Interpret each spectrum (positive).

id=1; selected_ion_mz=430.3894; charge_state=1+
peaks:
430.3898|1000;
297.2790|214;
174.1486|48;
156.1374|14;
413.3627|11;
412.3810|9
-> C25H52NO4+; most likely C25H51NO4 as [M+H]+. No structure assigned. Eluted at 242 s.
Possible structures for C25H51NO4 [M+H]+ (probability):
CCCCCCCCCCCCCCCC(=O)OC(C)CN(CC(C)O)CC(C)O (in silico) 17%
something else 83%
Fragment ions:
156.1374 = C9H18NO+
174.1486 = C9H20NO2+
297.2790 = C19H37O2+
412.3810 = C25H50NO3+
413.3627 = C25H49O4+
430.3898 = precursor

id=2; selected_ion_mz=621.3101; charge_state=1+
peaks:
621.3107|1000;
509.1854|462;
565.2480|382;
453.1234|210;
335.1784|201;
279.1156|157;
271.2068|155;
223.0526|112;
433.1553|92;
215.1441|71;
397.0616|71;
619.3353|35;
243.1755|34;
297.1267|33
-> C33H51O7P2+; most likely C33H50O7P2 as [M+H]+. No structure assigned. Eluted at 285 s.
Possible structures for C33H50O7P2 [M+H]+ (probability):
CC(C)(C)c1ccc(OP2OCC3(CO2)COP(=O)(Oc2ccc(C(C)(C)C)cc2C(C)(C)C)OC3)c(C(C)(C)C)c1 30%
CC(C)(C)c1ccc(OP2(=O)OCC3(CO2)COP(=O)(c2ccc(C(C)(C)C)cc2C(C)(C)C)OC3)c(C(C)(C)C)c1 (in silico) 4%
something else 66%
Fragment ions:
215.1441 = C15H19O+
243.1755 = C17H23O+
271.2068 = C19H27O+
397.0616 = C17H19O7P2+
433.1553 = C19H31O7P2+
453.1234 = C21H27O7P2+
509.1854 = C25H35O7P2+
565.2480 = C29H43O7P2+
621.3107 = precursor

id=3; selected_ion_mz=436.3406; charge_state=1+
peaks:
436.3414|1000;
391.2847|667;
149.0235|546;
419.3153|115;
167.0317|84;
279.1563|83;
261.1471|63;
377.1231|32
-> C26H46NO4+; most likely C26H42O4 as [M+NH4]+. No structure assigned. Likely class: Benzene and substituted derivatives. Eluted at 306 s.
Fragment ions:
149.0235 = C8H5O3+
391.2847 = C24H39O4+
419.3153 = C26H43O4+
436.3414 = precursor

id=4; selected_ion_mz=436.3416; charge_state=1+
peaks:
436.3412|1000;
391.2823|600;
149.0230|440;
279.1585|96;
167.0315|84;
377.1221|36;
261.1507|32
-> C26H46NO4+; most likely C26H42O4 as [M+NH4]+. No structure assigned. Eluted at 318 s.
Fragment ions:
149.0230 = C8H5O3+
279.1585 = C16H23O4+
391.2823 = C24H39O4+
436.3412 = precursor

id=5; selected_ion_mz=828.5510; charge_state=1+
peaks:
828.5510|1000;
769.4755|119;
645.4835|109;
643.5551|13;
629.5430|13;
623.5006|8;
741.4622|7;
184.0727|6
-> C46H80NNaO8P+; most likely C46H80NO8P as [M+Na]+. No structure assigned. Eluted at 365 s.
Fragment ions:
769.4755 = C43H71NaO8P+
828.5510 = precursor

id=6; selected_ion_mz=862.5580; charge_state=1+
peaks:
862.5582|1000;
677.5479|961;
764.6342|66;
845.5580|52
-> phosphatidylserine; PS 42:7; C48H80NO10P; [M+H]+. Eluted at 367 s.

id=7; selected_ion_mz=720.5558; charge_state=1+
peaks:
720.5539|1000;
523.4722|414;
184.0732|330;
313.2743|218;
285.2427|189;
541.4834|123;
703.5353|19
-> Lipid: PC 31:0 (C39H78NO8P, [M+H]+). Eluted at 391 s.
Fragment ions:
184.0732 = C5H15NO4P+
285.2427 = C17H33O3+
313.2743 = C19H37O3+
523.4722 = C33H63O4+
541.4834 = C33H65O5+
720.5539 = precursor

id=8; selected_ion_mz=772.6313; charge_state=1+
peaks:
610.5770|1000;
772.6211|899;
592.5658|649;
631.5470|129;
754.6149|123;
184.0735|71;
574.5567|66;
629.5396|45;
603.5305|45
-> C44H86NO9+; most likely C44H85NO9 as [M+H]+. No structure assigned. Likely class: Sphingolipids. Eluted at 422 s.
Fragment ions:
574.5567 = C38H72NO2+
592.5658 = C38H74NO3+
610.5770 = C38H76NO4+
629.5396 = C37H73O7+
631.5470 = C37H75O7+
754.6149 = C44H84NO8+
772.6211 = precursor

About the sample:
Species: Mus musculus
Study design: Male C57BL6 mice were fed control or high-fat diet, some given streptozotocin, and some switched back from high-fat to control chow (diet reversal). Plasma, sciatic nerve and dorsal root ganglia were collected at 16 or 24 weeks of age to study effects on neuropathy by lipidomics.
Time: 24 weeks of age
Material: sciatic nerve
Treatment: control diet
Strain: C57BL/6
Title: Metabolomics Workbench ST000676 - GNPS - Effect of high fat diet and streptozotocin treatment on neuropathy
